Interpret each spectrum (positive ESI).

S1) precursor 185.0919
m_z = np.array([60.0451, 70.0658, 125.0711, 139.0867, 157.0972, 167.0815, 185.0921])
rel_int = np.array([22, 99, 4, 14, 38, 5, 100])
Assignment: Composition C8H13N2O3+; not identified further. RT = 2.0 min.
Structure candidates for C8H12N2O3 [M+H]+, most likely first: 47% O=C1NC(CO)C(=O)N2CCCC12 | 53% not listed
Fragment ions: m/z 185.0921 precursor | m/z 167.0815 C8H11N2O2+ | m/z 157.0972 C7H13N2O2+ | m/z 139.0867 C7H11N2O+ | m/z 125.0711 C6H9N2O+ | m/z 70.0658 C4H8N+ | m/z 60.0451 C2H6NO+

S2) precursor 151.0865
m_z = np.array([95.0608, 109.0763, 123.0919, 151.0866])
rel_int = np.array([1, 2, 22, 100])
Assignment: C8H11N2O+; most likely C8H10N2O as [M+H]+. No structure assigned. RT = 2.0 min.
Structure candidates for C8H10N2O [M+H]+, most likely first: 14% 3,6-dimethyl-2,4-dihydropyrrolo[3,2-b]pyrrol-5-ol, CC1=c2[nH]c(O)c(C)c2=NC1 | 3% 1-(5,6-dimethylpyrazin-2-yl)ethenol, C=C(O)c1cnc(C)c(C)n1 | 83% not listed
Fragment ions: m/z 151.0866 precursor | m/z 123.0919 C7H11N2+ | m/z 109.0763 C6H9N2+ | m/z 95.0608 C5H7N2+

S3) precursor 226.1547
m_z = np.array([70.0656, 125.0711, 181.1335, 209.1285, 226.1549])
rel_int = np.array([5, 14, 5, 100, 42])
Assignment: C11H20N3O2+; most likely C11H19N3O2 as [M+H]+. No structure assigned. RT = 2.0 min.
Structure candidates for C11H19N3O2 [M+H]+, most likely first: 40% NCCCCC1NC(=O)C2CCCN2C1=O | 60% not listed
Fragment ions: m/z 226.1549 precursor | m/z 209.1285 C11H17N2O2+ | m/z 181.1335 C10H17N2O+ | m/z 125.0711 C6H9N2O+ | m/z 70.0656 C4H8N+

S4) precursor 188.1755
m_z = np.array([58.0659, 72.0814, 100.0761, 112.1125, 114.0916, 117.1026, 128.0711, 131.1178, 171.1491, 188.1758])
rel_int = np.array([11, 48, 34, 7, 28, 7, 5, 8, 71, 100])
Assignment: Composition C9H22N3O+; not identified further. RT = 2.1 min.
Fragment ions: m/z 188.1758 precursor | m/z 171.1491 C9H19N2O+ | m/z 131.1178 C6H15N2O+ | m/z 117.1026 C5H13N2O+ | m/z 114.0916 C6H12NO+ | m/z 112.1125 C7H14N+ | m/z 100.0761 C5H10NO+ | m/z 72.0814 C4H10N+ | m/z 58.0659 C3H8N+

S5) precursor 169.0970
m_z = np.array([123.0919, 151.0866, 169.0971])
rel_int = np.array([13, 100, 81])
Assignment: C8H13N2O2+; most likely C8H12N2O2 as [M+H]+. No structure assigned. RT = 2.1 min.
Fragment ions: m/z 169.0971 precursor | m/z 151.0866 C8H11N2O+ | m/z 123.0919 C7H11N2+

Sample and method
Organism: Caenorhabditis elegans
Mass spectrometer: Q Exactive HF
Genotype: wild type (N2)
Material: spent medium (exo-metabolome)
Method: MS2 acquisition: top5
Data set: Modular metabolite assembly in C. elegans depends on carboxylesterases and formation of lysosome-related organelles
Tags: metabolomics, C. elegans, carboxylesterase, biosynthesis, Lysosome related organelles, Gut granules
